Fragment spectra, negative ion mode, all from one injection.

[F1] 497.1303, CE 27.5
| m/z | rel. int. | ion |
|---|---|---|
| 107.0140 | 11 |  |
| 123.0089 | 9 |  |
| 125.0245 | 60 | C6H5O3- |
| 151.0040 | 7 |  |
| 168.0064 | 9 | C7H4O5-• |
| 169.0143 | 76 | C7H5O5- |
| 183.0301 | 8 | C8H7O5- |
| 183.0659 | 8 | C9H11O4- |
| 313.0564 | 20 | C13H13O9- loss of C9H12O4 |
| 497.1306 | 100 | C22H25O13- precursor |
Assignment: Likely formula C22H26O13 ([M-H]-, ion C22H25O13-). Class: Organooxygen compounds.
Chance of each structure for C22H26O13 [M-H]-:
  COc1cc(OC2OC(COC(=O)c3cc(O)c(O)c(O)c3)C(O)C(O)C2O)cc(OC)c1OC: 45%
  none of these: 55%

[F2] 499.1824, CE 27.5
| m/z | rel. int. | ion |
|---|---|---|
| 57.0345 | 77 | C3H5O- |
| 59.0138 | 18 | C2H3O2- |
| 99.0452 | 39 | C5H7O2- |
| 101.0245 | 20 | C4H5O3- |
| 125.0245 | 19 | C6H5O3- |
| 131.0352 | 16 | C5H7O4- |
| 163.0402 | 67 | C9H7O3- |
| 178.0636 | 71 | C10H10O3-• |
| 193.0871 | 100 | C11H13O3- |
| 499.1848 | 23 | C23H31O12- precursor |
Assignment: Composition C23H31O12-; not identified further.

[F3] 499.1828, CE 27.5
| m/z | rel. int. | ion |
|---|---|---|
| 59.0138 | 41 | C2H3O2- |
| 71.0139 | 55 | C3H3O2- |
| 73.0296 | 56 | C3H5O2- |
| 101.0245 | 20 | C4H5O3- |
| 113.0246 | 36 | C5H5O3- |
| 131.0351 | 100 | C5H7O4- |
| 179.1079 | 77 | C11H15O2- |
| 293.0883 | 42 | C11H17O9- |
| 455.1935 | 22 | C22H31O10- loss of CO2 |
| 499.1845 | 67 | C23H31O12- precursor |
Assignment: Composition C23H31O12-; not identified further.

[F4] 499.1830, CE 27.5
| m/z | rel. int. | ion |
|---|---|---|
| 59.0139 | 11 | C2H3O2- |
| 71.0139 | 9 | C3H3O2- |
| 101.0246 | 8 | C4H5O3- |
| 123.0090 | 14 |  |
| 125.0247 | 16 | C6H5O3- |
| 151.0038 | 8 |  |
| 169.0144 | 16 | C7H5O5- |
| 185.1187 | 6 | C10H17O3- |
| 347.1711 | 28 | C16H27O8- loss of C7H4O4 |
| 499.1823 | 100 | C23H31O12- precursor |
Assignment: Composition C23H31O12-; not identified further.

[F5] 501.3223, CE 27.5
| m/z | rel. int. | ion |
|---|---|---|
| 61.9883 | 2 |  |
| 83.0503 | 6 | C5H7O- |
| 341.2491 | 3 | C23H33O2- loss of C7H12O4 |
| 353.2503 | 2 |  |
| 407.2961 | 2 | C28H39O2- loss of C2H6O4 |
| 419.2936 | 2 |  |
| 451.2856 | 9 | C29H39O4- loss of CH6O2 |
| 483.3117 | 20 | C30H43O5- loss of H2O |
| 484.3140 | 3 |  |
| 501.3224 | 100 | C30H45O6- precursor |
Assignment: Composition C30H45O6-; not identified further.

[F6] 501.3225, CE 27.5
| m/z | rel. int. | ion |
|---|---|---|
| 69.9567 | 2 |  |
| 96.9601 | 1 |  |
| 407.2961 | 1 |  |
| 439.3211 | 1 |  |
| 453.3015 | 29 | C29H41O4- loss of CH4O2 |
| 454.3041 | 4 |  |
| 471.3118 | 18 | C29H43O5- loss of CH2O |
| 472.3144 | 2 |  |
| 483.3128 | 7 | C30H43O5- loss of H2O |
| 501.3228 | 100 | C30H45O6- precursor |
Assignment: Composition C30H45O6-; not identified further.

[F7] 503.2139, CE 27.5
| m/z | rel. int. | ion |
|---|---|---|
| 59.0138 | 50 | C2H3O2- |
| 71.0139 | 48 | C3H3O2- |
| 85.0295 | 21 | C4H5O2- |
| 89.0245 | 32 | C3H5O3- |
| 101.0246 | 36 | C4H5O3- |
| 135.0665 | 25 | C5H11O4- |
| 135.1182 | 22 | C10H15- |
| 179.1079 | 100 | C11H15O2- |
| 297.1192 | 61 | C11H21O9- |
| 503.2140 | 34 | C23H35O12- precursor |
Assignment: Likely formula C23H36O12 ([M-H]-, ion C23H35O12-).

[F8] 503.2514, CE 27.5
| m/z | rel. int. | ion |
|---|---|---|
| 59.0138 | 41 | C2H3O2- |
| 71.0139 | 38 | C3H3O2- |
| 73.0295 | 23 | C3H5O2- |
| 85.0296 | 21 | C4H5O2- |
| 89.0245 | 28 | C3H5O3- |
| 101.0245 | 24 | C4H5O3- |
| 103.0402 | 19 | C4H7O3- |
| 131.0351 | 12 | C5H7O4- |
| 371.2073 | 15 | C19H31O7- loss of C5H8O4 |
| 503.2535 | 100 | C24H39O11- precursor |
Assignment: Composition C24H39O11-; not identified further.

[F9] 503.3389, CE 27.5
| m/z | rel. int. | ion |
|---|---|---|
| 59.0148 | 1 | C2H3O2- |
| 71.0513 | 1 | C4H7O- |
| 255.0511 | 2 |  |
| 409.3121 | 2 | C28H41O2- loss of C2H6O4 |
| 421.3125 | 2 | C29H41O2- loss of CH6O4 |
| 443.3179 | 2 | C28H43O4- loss of C2H4O2 |
| 453.3014 | 6 | C29H41O4- loss of CH6O2 |
| 485.3278 | 12 | C30H45O5- loss of H2O |
| 486.3314 | 2 |  |
| 503.3382 | 100 | C30H47O6- precursor |
Assignment: Composition C30H47O6-; not identified further. Class: Prenol lipids.

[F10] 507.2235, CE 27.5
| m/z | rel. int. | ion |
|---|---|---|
| 60.9931 | 16 | CHO3- |
| 61.9883 | 19 |  |
| 85.0295 | 4 |  |
| 88.9881 | 100 | C2HO4- |
| 125.0246 | 5 | C6H5O3- |
| 153.0558 | 5 | C8H9O3- |
| 167.0349 | 17 | C8H7O4- |
| 417.2288 | 18 | C24H33O6- loss of C2H2O4 |
| 444.2469 | 4 |  |
Assignment: Composition C26H35O10-; not identified further.

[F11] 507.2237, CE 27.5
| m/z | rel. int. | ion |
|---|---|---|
| 60.9931 | 14 | CHO3- |
| 61.9883 | 5 |  |
| 88.9882 | 100 | C2HO4- |
| 125.0247 | 5 | C6H5O3- |
| 417.2282 | 24 | C24H33O6- loss of C2H2O4 |
Assignment: Composition C26H35O10-; not identified further.

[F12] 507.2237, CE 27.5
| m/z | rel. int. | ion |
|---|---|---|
| 60.9931 | 14 | CHO3- |
| 61.9883 | 4 |  |
| 88.9881 | 100 | C2HO4- |
| 125.0243 | 5 | C6H5O3- |
| 209.1180 | 6 | C12H17O3- |
| 223.1345 | 5 | C13H19O3- |
| 417.2286 | 31 | C24H33O6- loss of C2H2O4 |
Assignment: Composition C26H35O10-; not identified further.

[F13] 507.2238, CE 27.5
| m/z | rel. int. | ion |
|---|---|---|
| 59.0138 | 9 | C2H3O2- |
| 61.9884 | 28 |  |
| 71.0139 | 10 | C3H3O2- |
| 85.0296 | 4 | C4H5O2- |
| 101.0246 | 5 | C4H5O3- |
| 109.0296 | 27 | C6H5O2- |
| 125.0245 | 5 | C6H5O3- |
| 153.0195 | 40 | C7H5O4- |
| 169.0143 | 4 | C7H5O5- |
| 507.2235 | 100 | C26H35O10- precursor |
Assignment: Composition C26H35O10-; not identified further.

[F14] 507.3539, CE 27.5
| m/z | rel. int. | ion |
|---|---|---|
| 59.0138 | 36 | C2H3O2- |
| 71.0139 | 50 | C3H3O2- |
| 73.0295 | 16 | C3H5O2- |
| 85.0296 | 25 | C4H5O2- |
| 89.0245 | 13 | C3H5O3- |
| 101.0245 | 42 | C4H5O3- |
| 113.0246 | 21 | C5H5O3- |
| 161.0457 | 18 | C6H9O5- |
| 345.3009 | 19 | C20H41O4- loss of C6H10O5 |
| 507.3539 | 100 | C26H51O9- precursor |
Assignment: Composition C26H51O9-; not identified further.

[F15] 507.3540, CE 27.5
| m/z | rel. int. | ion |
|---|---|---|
| 59.0138 | 27 | C2H3O2- |
| 71.0139 | 55 | C3H3O2- |
| 73.0295 | 17 | C3H5O2- |
| 85.0296 | 26 | C4H5O2- |
| 89.0245 | 13 | C3H5O3- |
| 101.0245 | 38 | C4H5O3- |
| 113.0246 | 22 | C5H5O3- |
| 161.0457 | 21 | C6H9O5- |
| 345.3011 | 13 | C20H41O4- loss of C6H10O5 |
| 507.3545 | 100 | C26H51O9- precursor |
Assignment: Composition C26H51O9-; not identified further.

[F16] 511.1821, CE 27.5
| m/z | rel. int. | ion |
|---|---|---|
| 107.0139 | 5 |  |
| 123.0089 | 8 |  |
| 125.0245 | 33 | C6H5O3- |
| 153.1286 | 6 | C10H17O- |
| 168.0065 | 6 | C7H4O5-• |
| 169.0143 | 51 | C7H5O5- |
| 211.0248 | 23 | C9H7O6- |
| 271.0459 | 20 | C11H11O8- |
| 313.0565 | 10 | C13H13O9- loss of C11H18O3 |
| 511.1823 | 100 | C24H31O12- precursor |
Assignment: Likely formula C24H32O12 ([M-H]-, ion C24H31O12-).

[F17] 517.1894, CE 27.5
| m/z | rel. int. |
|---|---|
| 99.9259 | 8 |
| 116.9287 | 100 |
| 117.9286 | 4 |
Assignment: No confident match or formula.

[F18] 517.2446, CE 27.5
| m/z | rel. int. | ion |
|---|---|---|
| 59.0138 | 5 | C2H3O2- |
| 71.0138 | 5 | C3H3O2- |
| 101.0246 | 4 |  |
| 117.0347 | 28 | C8H5O- |
| 119.0503 | 9 | C8H7O- |
| 145.0296 | 100 | C9H5O2- |
| 146.0331 | 4 |  |
| 163.0401 | 11 | C9H7O3- |
| 517.2433 | 57 | C28H37O9- precursor |
Assignment: Likely formula C28H38O9 ([M-H]-, ion C28H37O9-).

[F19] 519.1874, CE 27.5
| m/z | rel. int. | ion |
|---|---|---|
| 59.0138 | 14 | C2H3O2- |
| 71.0138 | 14 | C3H3O2- |
| 101.0245 | 10 | C4H5O3- |
| 123.0090 | 14 |  |
| 125.0245 | 26 | C6H5O3- |
| 169.0143 | 41 | C7H5O5- |
| 211.0248 | 15 | C9H7O6- |
| 271.0458 | 17 | C11H11O8- |
| 357.2646 | 9 |  |
| 519.1872 | 100 | C26H31O11- precursor |
Assignment: Likely formula C26H32O11 ([M-H]-, ion C26H31O11-).

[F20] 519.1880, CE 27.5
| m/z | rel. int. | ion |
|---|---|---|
| 59.0139 | 20 | C2H3O2- |
| 71.0139 | 16 | C3H3O2- |
| 89.0246 | 9 | C3H5O3- |
| 101.0245 | 11 | C4H5O3- |
| 123.0089 | 15 |  |
| 125.0246 | 20 | C6H5O3- |
| 168.0065 | 11 | C7H4O5-• |
| 169.0144 | 26 | C7H5O5- |
| 211.0251 | 11 | C9H7O6- |
| 519.1887 | 100 | C26H31O11- precursor |
Assignment: Composition C26H31O11-; not identified further.

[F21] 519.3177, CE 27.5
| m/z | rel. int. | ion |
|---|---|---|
| 59.0139 | 33 | C2H3O2- |
| 71.0139 | 37 | C3H3O2- |
| 73.0295 | 8 | C3H5O2- |
| 85.0296 | 18 | C4H5O2- |
| 89.0245 | 18 | C3H5O3- |
| 101.0245 | 21 | C4H5O3- |
| 113.0246 | 15 | C5H5O3- |
| 357.2650 | 25 | C20H37O5- loss of C6H10O5 |
| 362.1944 | 6 |  |
| 519.3184 | 100 | C26H47O10- precursor |
Assignment: Likely formula C26H48O10 ([M-H]-, ion C26H47O10-).

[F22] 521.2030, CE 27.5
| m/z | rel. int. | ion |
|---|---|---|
| 123.0089 | 4 |  |
| 125.0246 | 17 | C6H5O3- |
| 152.0116 | 7 |  |
| 168.0065 | 10 |  |
| 169.0145 | 27 | C7H5O5- |
| 211.0250 | 46 | C9H7O6- |
| 271.0460 | 100 | C11H11O8- |
| 272.0493 | 5 |  |
| 331.0672 | 18 | C13H15O10- loss of C13H18O |
| 521.2038 | 17 | C26H33O11- precursor |
Assignment: Likely formula C26H34O11 ([M-H]-, ion C26H33O11-). Class: Fatty Acyls.
Chance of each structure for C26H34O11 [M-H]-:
  CC1=CC(=O)CC(C)(C)C1C=CC(C)OC1OC(COC(=O)c2cc(O)c(O)c(O)c2)C(O)C(O)C1O: 23%
  none of these: 77%

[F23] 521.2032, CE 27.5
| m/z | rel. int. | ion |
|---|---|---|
| 59.0138 | 8 | C2H3O2- |
| 71.0138 | 6 | C3H3O2- |
| 109.0296 | 18 | C6H5O2- |
| 125.0246 | 8 | C6H5O3- |
| 153.0195 | 31 | C7H5O4- |
| 169.0143 | 14 | C7H5O5- |
| 195.0299 | 7 | C9H7O5- |
| 491.1928 | 15 | C25H31O10- loss of CH2O |
| 503.1928 | 16 | C26H31O10- loss of H2O |
| 521.2030 | 100 | C26H33O11- precursor |
Assignment: Likely formula C26H34O11 ([M-H]-, ion C26H33O11-).

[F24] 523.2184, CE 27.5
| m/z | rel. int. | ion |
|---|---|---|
| 59.0138 | 3 | C2H3O2- |
| 107.0139 | 3 |  |
| 123.0090 | 15 |  |
| 125.0246 | 13 | C6H5O3- |
| 139.0039 | 5 |  |
| 140.0118 | 3 | C6H4O4-• |
| 151.0039 | 9 |  |
| 168.0064 | 3 | C7H4O5-• |
| 169.0144 | 19 | C7H5O5- |
| 523.2189 | 100 | C26H35O11- precursor |
Assignment: [M-H]- of C26H36O11; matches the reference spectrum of Oc1cc(C(=O)OCC2OC(OC(C)CCC3C(C)=CC(=O)CC3(C)C)C(O)C(O)C2O)cc(O)c1O. No standard was run, so an isomer is possible.

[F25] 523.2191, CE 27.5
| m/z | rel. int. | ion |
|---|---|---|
| 59.0138 | 5 | C2H3O2- |
| 107.0140 | 4 |  |
| 123.0090 | 15 |  |
| 125.0246 | 16 | C6H5O3- |
| 139.0039 | 5 |  |
| 140.0118 | 3 | C6H4O4-• |
| 151.0039 | 12 |  |
| 168.0067 | 3 | C7H4O5-• |
| 169.0144 | 21 | C7H5O5- |
| 523.2188 | 100 | C26H35O11- precursor |
Assignment: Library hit: CC1=CC(=O)CC(C)(C)C1CCC(C)OC1OC(COC(=O)c2cc(O)c(O)c(O)c2)C(O)C(O)C1O; C26H36O11; [M-H]-. No standard was run, so an isomer is possible.

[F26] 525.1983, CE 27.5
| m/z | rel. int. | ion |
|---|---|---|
| 59.0139 | 14 | C2H3O2- |
| 71.0139 | 14 | C3H3O2- |
| 123.0089 | 19 |  |
| 125.0246 | 24 | C6H5O3- |
| 151.0039 | 13 |  |
| 169.0143 | 29 | C7H5O5- |
| 373.1866 | 28 | C18H29O8- loss of C7H4O4 |
| 481.2077 | 14 | C24H33O10- loss of CO2 |
| 507.1877 | 17 | C25H31O11- loss of H2O |
| 525.1963 | 100 | C25H33O12- precursor |
Assignment: Composition C25H33O12-; not identified further.

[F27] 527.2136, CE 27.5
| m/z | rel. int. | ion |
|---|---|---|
| 59.0139 | 15 | C2H3O2- |
| 71.0139 | 10 | C3H3O2- |
| 89.0245 | 9 | C3H5O3- |
| 101.0244 | 9 | C4H5O3- |
| 123.0090 | 13 |  |
| 125.0245 | 16 | C6H5O3- |
| 151.0038 | 10 |  |
| 169.0144 | 13 | C7H5O5- |
| 375.2023 | 26 | C18H31O8- loss of C7H4O4 |
| 527.2131 | 100 | C25H35O12- precursor |
Assignment: Composition C25H35O12-; not identified further.

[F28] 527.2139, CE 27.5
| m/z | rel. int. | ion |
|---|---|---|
| 59.0139 | 4 | C2H3O2- |
| 107.0139 | 4 |  |
| 123.0090 | 18 |  |
| 125.0246 | 17 | C6H5O3- |
| 139.0039 | 6 |  |
| 140.0117 | 4 | C6H4O4-• |
| 151.0039 | 11 |  |
| 168.0065 | 4 | C7H4O5-• |
| 169.0144 | 20 | C7H5O5- |
| 527.2137 | 100 | C25H35O12- precursor |
Assignment: Composition C25H35O12-; not identified further.

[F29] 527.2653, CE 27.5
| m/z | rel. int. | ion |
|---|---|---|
| 57.0345 | 5 | C3H5O- |
| 81.0346 | 6 | C5H5O- |
| 95.0137 | 4 | C5H3O2- |
| 125.0245 | 46 | C6H5O3- |
| 153.0558 | 10 | C8H9O3- |
| 166.0272 | 4 |  |
| 179.0352 | 5 | C9H7O4- |
| 247.1708 | 4 | C16H23O2- |
| 483.2756 | 4 | C29H39O6- loss of CO2 |
| 527.2651 | 100 | C30H39O8- precursor |
Assignment: Likely formula C30H40O8 ([M-H]-, ion C30H39O8-).

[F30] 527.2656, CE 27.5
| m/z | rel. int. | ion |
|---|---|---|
| 57.0345 | 4 | C3H5O- |
| 81.0346 | 7 | C5H5O- |
| 95.0139 | 5 | C5H3O2- |
| 124.0169 | 4 |  |
| 125.0245 | 44 | C6H5O3- |
| 153.0558 | 6 | C8H9O3- |
| 166.0271 | 5 | C8H6O4-• |
| 179.0353 | 6 | C9H7O4- |
| 247.1707 | 4 | C16H23O2- |
| 527.2653 | 100 | C30H39O8- precursor |
Assignment: Likely formula C30H40O8 ([M-H]-, ion C30H39O8-).

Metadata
Organism listed for the study: Syzygium hancei
MS platform: Q Exactive
Project: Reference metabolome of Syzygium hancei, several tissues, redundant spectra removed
